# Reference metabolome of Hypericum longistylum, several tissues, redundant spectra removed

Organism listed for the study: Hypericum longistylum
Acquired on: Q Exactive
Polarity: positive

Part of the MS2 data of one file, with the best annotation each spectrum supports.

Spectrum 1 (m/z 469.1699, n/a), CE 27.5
53.0394  6 (C4H5+); 67.0550  5 (C5H7+); 95.0496  68 (C6H7O+); 123.0441  78 (C7H7O2+); 127.0390  5 (C6H7O3+); 137.0595  6 (C8H9O2+); 139.0388  8 (C7H7O3+); 140.0466  24 (C7H8O3+•); 155.0701  41 (C8H11O3+); 165.0546  8 (C9H9O3+); 167.0702  19 (C9H11O3+); 177.0547  6 (C10H9O3+); 180.0781  5; 181.0494  28 (C9H9O4+); 183.0651  100 (C9H11O4+); 195.0648  7 (C10H11O4+); 207.0644  4; 208.0728  10 (C11H12O4+•); 209.0809  7 (C11H13O4+); 225.0755  23 (C11H13O5+); 226.0833  5; 277.1074  5 (C15H17O5+)
Identity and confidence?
C22H29O11+; most likely C22H28O11 as [M+H]+. No structure assigned.

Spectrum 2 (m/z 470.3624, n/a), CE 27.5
55.0550  5 (C4H7+); 67.0550  12 (C5H7+); 69.0706  15 (C5H9+); 79.0549  11 (C6H7+); 81.0705  100 (C6H9+); 83.0861  5 (C6H11+); 93.0702  15 (C7H9+); 95.0860  41 (C7H11+); 107.0858  13 (C8H11+); 109.1015  22 (C8H13+); 121.1012  12 (C9H13+); 123.1169  14 (C9H15+); 135.1168  8 (C10H15+); 137.1327  10 (C10H17+); 141.0546  9 (C7H9O3+); 149.1324  12 (C11H17+); 151.0753  6 (C9H11O2+); 167.0701  55 (C9H11O3+); 207.1010  7 (C12H15O3+); 233.1173  6 (C14H17O3+); 275.1646  6 (C17H23O3+); 425.3063  7 (C28H41O3+)
What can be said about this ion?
Ion formula C30H48NO3+; adduct and structure open.

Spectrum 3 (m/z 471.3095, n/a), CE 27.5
69.0705  10 (C5H9+); 81.0703  5 (C6H9+); 105.0700  6 (C8H9+); 107.0493  5 (C7H7O+); 123.1169  23 (C9H15+); 133.0645  7 (C9H9O+); 135.1164  5 (C10H15+); 161.0593  10 (C10H9O2+); 163.0391  9 (C9H7O3+); 181.0495  11 (C9H9O4+); 189.0544  74 (C11H9O3+); 195.0648  5 (C10H11O4+); 207.0650  100 (C11H11O4+); 219.1012  32 (C13H15O3+); 261.1121  5 (C15H17O4+); 263.1275  50 (C15H19O4+); 275.1630  8; 329.1743  78 (C20H25O4+); 331.1907  9 (C20H27O4+); 341.2106  14 (C22H29O3+); 347.1853  8 (C20H27O5+); 385.2369  8 (C24H33O4+)
What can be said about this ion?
Ion formula probably C29H43O5+.

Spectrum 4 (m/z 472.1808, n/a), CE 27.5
85.0290  5 (C4H5O2+); 147.0439  3; 183.0806  3; 201.0910  6 (C13H13O2+); 203.0701  9 (C12H11O3+); 229.0858  16 (C14H13O3+); 246.1123  22 (C14H16NO3+); 292.1176  100 (C15H18NO5+); 310.1281  15 (C15H20NO6+); 454.1706  13 (C21H28NO10+); 472.1806  9 (precursor)
Annotation?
Ion formula probably C21H30NO11+.

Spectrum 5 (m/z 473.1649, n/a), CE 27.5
68.0263  12; 69.0341  5 (C4H5O+); 70.0660  10; 79.0185  3; 81.0340  3; 83.0497  55 (C5H7O+); 86.0971  4; 97.0288  6 (C5H5O2+); 99.0446  4; 111.0443  84 (C6H7O2+); 123.0440  6 (C7H7O2+); 127.0393  9 (C6H7O3+); 139.0389  58 (C7H7O3+); 141.0545  8 (C7H9O3+); 153.0543  6 (C8H9O3+); 155.0338  4; 157.0494  100 (C7H9O4+); 163.0392  3; 171.0650  42 (C8H11O4+); 249.0752  3; 279.0854  10; 301.0921  11 (C13H17O8+)
What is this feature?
C21H29O12+; most likely C21H28O12 as [M+H]+. No structure assigned.

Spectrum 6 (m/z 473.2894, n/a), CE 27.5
55.0550  23 (C4H7+); 67.0550  52 (C5H7+); 79.0548  72 (C6H7+); 81.0341  97 (C5H5O+); 81.0705  43 (C6H9+); 83.0497  13 (C5H7O+); 83.0861  20 (C6H11+); 91.0547  60 (C7H7+); 93.0703  44 (C7H9+); 95.0496  38 (C6H7O+); 95.0860  20 (C7H11+); 105.0702  41 (C8H9+); 107.0859  16 (C8H11+); 119.0857  31 (C9H11+); 129.0699  21 (C10H9+); 131.0856  14 (C10H11+); 133.1012  12 (C10H13+); 147.1167  32 (C11H15+); 171.1168  21 (C13H15+); 193.1222  30 (C12H17O2+); 207.1378  26 (C13H19O2+); 473.2898  100 (precursor)
Best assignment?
Ion formula C28H41O6+; adduct and structure open.

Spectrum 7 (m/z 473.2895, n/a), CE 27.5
57.0707  8 (C4H9+); 69.0706  17 (C5H9+); 85.0653  75 (C5H9O+); 107.0857  7 (C8H11+); 121.1012  15 (C9H13+); 135.1169  8 (C10H15+); 153.0546  7 (C8H9O3+); 165.0547  21 (C9H9O3+); 173.0955  6 (C12H13O+); 179.0337  25 (C9H7O4+); 197.0441  13 (C9H9O5+); 219.1016  13 (C13H15O3+); 221.1173  9 (C13H17O3+); 229.0858  9 (C14H13O3+); 247.0963  100 (C14H15O4+); 265.1069  71 (C14H17O5+); 271.1326  17 (C17H19O3+); 287.1646  9 (C18H23O3+); 333.1700  7 (C19H25O5+); 369.2068  11 (C23H29O4+); 385.2006  7 (C23H29O5+); 387.2162  55 (C23H31O5+)
What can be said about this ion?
Ion formula probably C28H41O6+.

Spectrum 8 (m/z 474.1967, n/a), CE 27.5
69.0706  100 (C5H9+); 79.0549  4 (C6H7+); 85.0290  6 (C4H5O2+); 97.0289  3; 105.0186  4 (C3H5O4+); 123.0442  23 (C7H7O2+); 127.0392  4 (C6H7O3+); 191.1065  56 (C12H15O2+); 209.1169  6 (C12H17O3+)
Which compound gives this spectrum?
Ion C21H32NO11+; neutral C21H28O11, RDBE 8; structure open.

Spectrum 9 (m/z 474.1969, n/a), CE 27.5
69.0343  8 (C4H5O+); 69.0706  65 (C5H9+); 79.0549  4; 81.0341  7 (C5H5O+); 85.0290  22 (C4H5O2+); 87.0082  8 (C3H3O3+); 87.0810  100 (C5H11O+); 97.0289  10 (C5H5O2+); 99.0445  6 (C5H7O2+); 105.0187  9 (C3H5O4+); 105.0337  8 (C7H5O+); 109.0287  6 (C6H5O2+); 123.0442  16 (C7H7O2+); 127.0391  14 (C6H7O3+); 145.0494  5 (C6H9O4+); 159.0287  4; 209.1172  24 (C12H17O3+); 214.1810  3; 231.0510  3; 312.0946  5
Which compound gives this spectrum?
C21H32NO11+; most likely C21H28O11 as [M+NH4]+. No structure assigned.

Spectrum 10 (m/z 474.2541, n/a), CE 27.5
55.0551  4 (C4H7+); 57.0343  6 (C3H5O+); 57.0707  6 (C4H9+); 69.0343  7 (C4H5O+); 73.0291  15 (C3H5O2+); 85.0290  15 (C4H5O2+); 89.0602  21 (C4H9O2+); 97.0288  10 (C5H5O2+); 101.0965  8 (C6H13O+); 107.0706  21 (C4H11O3+); 115.0392  6 (C5H7O3+); 127.0391  4 (C6H7O3+); 133.0495  7 (C5H9O4+); 145.0493  5 (C6H9O4+); 163.1328  100 (C8H19O3+)
Best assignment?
C19H40NO12+; most likely C19H36O12 as [M+NH4]+. No structure assigned. Class: Organooxygen compounds.

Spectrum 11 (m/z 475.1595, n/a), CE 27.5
229.0493  3; 257.0441  100 (C14H9O5+); 313.1066  20 (C18H17O5+)
What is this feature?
Ion formula C24H27O10+; adduct and structure open.

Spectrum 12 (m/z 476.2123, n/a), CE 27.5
55.0187  16 (C3H3O+); 57.0343  27 (C3H5O+); 61.0292  11 (C2H5O2+); 69.0342  29 (C4H5O+); 70.0520  6; 73.0291  39 (C3H5O2+); 85.0289  76 (C4H5O2+); 87.0446  5 (C4H7O2+); 97.0288  60 (C5H5O2+); 105.0702  18 (C8H9+); 109.0288  6 (C6H5O2+); 115.0391  27 (C5H7O3+); 124.0520  26 (C7H8O2+•); 127.0389  23 (C6H7O3+); 133.0496  40 (C5H9O4+); 133.0646  13 (C9H9O+); 137.0595  24 (C8H9O2+); 145.0494  31 (C6H9O4+); 150.0764  5 (C5H12NO4+); 163.0597  9 (C6H11O5+); 165.0910  100 (C10H13O2+); 241.0699  6
Which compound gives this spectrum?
C21H34NO11+; most likely C21H30O11 as [M+NH4]+. No structure assigned. Class: Organooxygen compounds.
Ranked candidates for C21H30O11 [M+NH4]+: Gein, C=CCc1ccc(OC2OC(COC3OCC(O)C(O)C3O)C(O)C(O)C2O)c(OC)c1, p=0.44; something else, p=0.56

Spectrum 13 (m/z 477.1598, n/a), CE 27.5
81.0341  18 (C5H5O+); 85.0289  80 (C4H5O2+); 97.0288  30 (C5H5O2+); 99.0444  47 (C5H7O2+); 103.0393  100 (C4H7O3+); 107.0493  11 (C7H7O+); 109.0286  31 (C6H5O2+); 127.0390  85 (C6H7O3+); 139.0388  16 (C7H7O3+); 145.0493  75 (C6H9O4+); 147.0439  12 (C9H7O2+); 163.0392  13 (C9H7O3+); 163.0600  23 (C6H11O5+); 169.0496  11 (C8H9O4+); 171.0649  10 (C8H11O4+); 191.0337  14 (C10H7O4+); 195.0648  12 (C10H11O4+); 213.0756  13 (C10H13O5+); 237.0756  27 (C12H13O5+); 247.0814  19 (C10H15O7+); 261.0755  25 (C14H13O5+); 279.0858  36 (C14H15O6+)
What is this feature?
C20H29O13+; most likely C20H28O13 as [M+H]+. No structure assigned.

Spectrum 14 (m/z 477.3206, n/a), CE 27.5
57.0707  8 (C4H9+); 69.0706  18 (C5H9+); 73.0655  20 (C4H9O+); 93.0704  10 (C7H9+); 107.0859  12 (C8H11+); 123.1169  29 (C9H15+); 135.1167  19 (C10H15+); 153.0543  7 (C8H9O3+); 163.0749  6 (C10H11O2+); 165.0546  100 (C9H9O3+); 177.0911  14 (C11H13O2+); 191.1070  7 (C12H15O2+); 201.0905  5 (C13H13O2+); 219.1014  76 (C13H15O3+); 221.1171  46 (C13H17O3+); 237.1119  87 (C13H17O4+); 287.1639  60 (C18H23O3+); 305.1742  14 (C18H25O4+); 343.2272  10 (C22H31O3+); 359.2212  48 (C22H31O4+); 371.2214  11; 427.2849  7 (C27H39O4+)
Which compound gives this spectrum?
Ion formula C28H45O6+; adduct and structure open.

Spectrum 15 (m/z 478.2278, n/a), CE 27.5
57.0343  50 (C3H5O+); 61.0291  19 (C2H5O2+); 69.0342  50 (C4H5O+); 71.0136  8 (C3H3O2+); 73.0291  100 (C3H5O2+); 81.0340  7 (C5H5O+); 85.0289  78 (C4H5O2+); 87.0444  7 (C4H7O2+); 93.0703  38 (C7H9+); 97.0288  96 (C5H5O2+); 107.0857  9 (C8H11+); 115.0392  75 (C5H7O3+); 121.1013  84 (C9H13+); 127.0391  27 (C6H7O3+); 133.0495  31 (C5H9O4+); 139.1115  21 (C9H15O+); 145.0494  36 (C6H9O4+); 149.0960  8 (C10H13O+); 163.0599  14 (C6H11O5+); 167.1067  35 (C10H15O2+); 241.0714  11 (C11H13O6+); 259.0811  7 (C11H15O7+)
What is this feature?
C21H36NO11+; most likely C21H32O11 as [M+NH4]+. No structure assigned.
Ranked candidates for C21H32O11 [M+NH4]+: CC1(C)C2CC=C(C(=O)OC3OC(COC4OCC(O)C(O)C4O)C(O)C(O)C3O)C1C2, p=0.21; C=C(C)C1CC=C(C(=O)OC2OC(COC3OCC(O)C(O)C3O)C(O)C(O)C2O)CC1, p=0.09; something else, p=0.70

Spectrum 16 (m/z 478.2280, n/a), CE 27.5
55.0187  12 (C3H3O+); 57.0343  28 (C3H5O+); 61.0292  21 (C2H5O2+); 69.0342  50 (C4H5O+); 73.0291  97 (C3H5O2+); 81.0340  8 (C5H5O+); 85.0290  100 (C4H5O2+); 93.0703  26 (C7H9+); 97.0288  81 (C5H5O2+); 109.0288  9 (C6H5O2+); 115.0391  52 (C5H7O3+); 121.1013  41; 127.0390  36 (C6H7O3+); 133.0495  56 (C5H9O4+); 139.1120  8; 145.0494  46 (C6H9O4+); 163.0601  17 (C6H11O5+); 167.1065  14 (C10H15O2+); 223.0591  7; 245.1169  12 (C15H17O3+); 259.0809  10 (C11H15O7+); 303.0497  8
Best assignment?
Level 3: related to the [M+NH4]+ ion of [(1S,5R)-6,6-Dimethylbicyclo[3.1.1]hept-2-en-2-yl]methyl 6-O-alpha-L-arabinopyranosyl-beta-D-glucopyranoside, CC1(C)C2CC=C(COC3OC(COC4OCC(O)C(O)C4O)C(O)C(O)C3O)C1C2, with +O -H2 (+13.9793 Da). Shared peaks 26, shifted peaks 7. That gives C21H32O11 ([M+NH4]+). Treat the relationship as a lead only.

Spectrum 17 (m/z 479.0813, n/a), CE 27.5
73.0291  3 (C3H5O2+); 85.0289  8 (C4H5O2+); 113.0235  4 (C5H5O3+); 229.0494  3 (C13H9O4+); 303.0495  100 (C15H11O7+)
Best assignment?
[M+H]+ of Quercetin-3-O-glucuronide (C21H18O13); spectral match. c1(O)cc(O)c2c(=O)c(OC3OC(C(=O)O)C(O)C(O)C3O)c(-c3ccc(O)c(O)c3)oc2c1 Isomers are not excluded.

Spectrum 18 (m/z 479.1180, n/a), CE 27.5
55.0186  3; 69.0342  25 (C4H5O+); 97.0288  100 (C5H5O2+); 121.0287  7 (C7H5O2+); 127.0394  5 (C6H7O3+); 137.0232  18 (C7H5O3+); 153.0181  21 (C7H5O4+); 157.0495  10 (C7H9O4+); 165.0179  11 (C8H5O4+); 183.0285  6 (C8H7O5+); 203.0339  9 (C11H7O4+); 215.0332  8 (C12H7O4+); 231.0287  20 (C12H7O5+); 233.0446  4 (C12H9O5+); 249.0397  3; 257.0454  5 (C14H9O5+); 263.0545  11 (C13H11O6+); 275.0547  21 (C14H11O6+); 281.0434  5; 303.0498  5 (C15H11O7+); 341.0652  62 (C18H13O7+); 401.0855  4
Which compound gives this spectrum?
Ion formula C22H23O12+; adduct and structure open.

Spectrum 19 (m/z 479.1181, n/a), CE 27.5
69.0342  15 (C4H5O+); 85.0290  25 (C4H5O2+); 97.0288  46 (C5H5O2+); 121.0285  10 (C7H5O2+); 127.0390  15 (C6H7O3+); 137.0232  39 (C7H5O3+); 153.0181  30 (C7H5O4+); 157.0497  11 (C7H9O4+); 163.0391  14 (C9H7O3+); 165.0181  11 (C8H5O4+); 203.0336  19 (C11H7O4+); 217.0706  9 (C9H13O6+); 231.0286  29 (C12H7O5+); 231.0643  8; 233.0441  10 (C12H9O5+); 249.0390  13 (C12H9O6+); 257.0439  9 (C14H9O5+); 275.0553  9 (C14H11O6+); 303.0497  55 (C15H11O7+); 317.0650  7 (C16H13O7+); 341.0652  100 (C18H13O7+); 359.0759  15 (C18H15O8+)
Annotation?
Ion formula C22H23O12+; adduct and structure open.

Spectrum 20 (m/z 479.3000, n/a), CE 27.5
57.0707  46 (C4H9+); 67.0549  15 (C5H7+); 69.0706  16 (C5H9+); 81.0704  16 (C6H9+); 93.0702  15 (C7H9+); 95.0861  18 (C7H11+); 107.0858  12 (C8H11+); 123.0806  13 (C8H11O+); 135.1169  17 (C10H15+); 207.0650  100 (C11H11O4+); 219.1014  12 (C13H15O3+); 225.0754  21 (C11H13O5+); 229.0856  12 (C14H13O3+); 243.1017  12 (C15H15O3+); 245.1168  12 (C15H17O3+); 303.0494  15; 303.1588  84 (C18H23O4+); 329.1738  36; 425.2686  58 (C27H37O4+); 443.2809  18 (C27H39O5+); 461.2897  10 (C27H41O6+); 479.3009  14 (precursor)
Which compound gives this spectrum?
Ion formula probably C27H43O7+.

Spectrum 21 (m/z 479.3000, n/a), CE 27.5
55.0551  18 (C4H7+); 67.0550  53 (C5H7+); 69.0706  18 (C5H9+); 79.0549  37 (C6H7+); 81.0341  33 (C5H5O+); 81.0705  59 (C6H9+); 83.0861  21 (C6H11+); 85.0290  15 (C4H5O2+); 91.0547  35 (C7H7+); 93.0704  49 (C7H9+); 95.0496  25 (C6H7O+); 95.0860  19 (C7H11+); 105.0702  20 (C8H9+); 107.0859  23 (C8H11+); 119.0857  16 (C9H11+); 121.1013  17 (C9H13+); 131.0857  16 (C10H11+); 149.1324  22 (C11H17+); 193.1224  34 (C12H17O2+); 211.1327  47 (C12H19O3+); 461.2896  17 (C27H41O6+); 479.3006  100 (precursor)
Which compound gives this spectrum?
Ion formula C27H43O7+; adduct and structure open.

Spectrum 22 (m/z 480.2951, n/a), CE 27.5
67.0550  14 (C5H7+); 69.0706  26 (C5H9+); 71.0499  34 (C4H7O+); 81.0705  75 (C6H9+); 95.0860  62 (C7H11+); 107.0858  16 (C8H11+); 109.1014  14 (C8H13+); 119.0857  13 (C9H11+); 121.1014  16 (C9H13+); 123.1173  12 (C9H15+); 135.1168  22 (C10H15+); 137.1326  19 (C10H17+); 159.1168  13 (C12H15+); 255.2099  13; 301.2157  29 (C20H29O2+); 319.2269  15 (C20H31O3+); 333.2053  21 (C20H29O4+); 363.1802  13 (C20H27O6+); 383.2585  14 (C25H35O3+); 401.2685  100 (C25H37O4+); 409.2377  14 (C26H33O4+); 427.2479  68 (C26H35O5+)
What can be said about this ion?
C26H42NO7+; most likely C26H38O7 as [M+NH4]+. No structure assigned.

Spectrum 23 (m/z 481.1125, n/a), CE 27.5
67.0550  3; 69.0707  4; 81.0705  3; 93.0703  4; 131.0493  4 (C9H7O+); 146.0361  7; 147.0442  4; 161.0598  7 (C10H9O2+); 162.0675  3; 216.0416  5; 231.0287  100 (C12H7O5+); 232.0339  3; 259.0237  26 (C13H7O6+); 260.0314  10 (C13H8O6+•); 261.0393  14 (C13H9O6+); 389.0658  6 (C22H13O7+); 421.0916  38 (C23H17O8+); 481.1127  45 (precursor)
Identity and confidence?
C25H21O10+; most likely C25H20O10 as [M+H]+. No structure assigned. Class: Benzodioxanes.
Ranked candidates for C25H20O10 [M+H]+: COc1cc(C2Oc3ccc4c(=O)c5c(O)cc(O)cc5oc4c3OC2COC(C)=O)ccc1O (in silico), p=0.15; something else, p=0.85

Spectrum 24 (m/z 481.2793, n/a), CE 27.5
59.0499  12 (C3H7O+); 107.0859  13 (C8H11+); 109.1015  15 (C8H13+); 123.1168  18 (C9H15+); 135.1169  26 (C10H15+); 142.0777  15 (C11H10+•); 177.0547  19 (C10H9O3+); 177.0907  14 (C11H13O2+); 191.1064  14 (C12H15O2+); 193.0494  14 (C10H9O4+); 211.0597  31 (C10H11O5+); 219.1015  25 (C13H15O3+); 229.0858  49 (C14H13O3+); 231.1014  23 (C14H15O3+); 247.0969  18 (C14H15O4+); 271.1328  16; 289.1432  92 (C17H21O4+); 383.2568  18; 411.2526  100; 429.2628  14; 445.2583  47 (C26H37O6+); 463.2684  18 (C26H39O7+)
Which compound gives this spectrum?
The ion is best explained as C26H41O8+.

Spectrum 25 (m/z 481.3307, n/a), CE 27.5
69.0705  13 (C5H9+); 81.0704  9 (C6H9+); 93.0702  7 (C7H9+); 107.0857  10 (C8H11+); 123.1169  24 (C9H15+); 135.1168  15 (C10H15+); 151.0387  10 (C8H7O3+); 163.0389  30 (C9H7O3+); 175.0755  11 (C11H11O2+); 181.0494  19 (C9H9O4+); 189.0910  12 (C12H13O2+); 205.0859  8 (C12H13O3+); 217.0858  91 (C13H13O3+); 219.1013  91 (C13H15O3+); 223.0960  9 (C12H15O4+); 235.0962  54 (C13H15O4+); 285.1483  19 (C18H21O3+); 291.1588  30 (C17H23O4+); 341.2108  100 (C22H29O3+); 357.2058  99 (C22H29O4+); 413.2673  10; 425.2685  12 (C27H37O4+)
Which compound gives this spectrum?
Ion formula probably C31H45O4+.
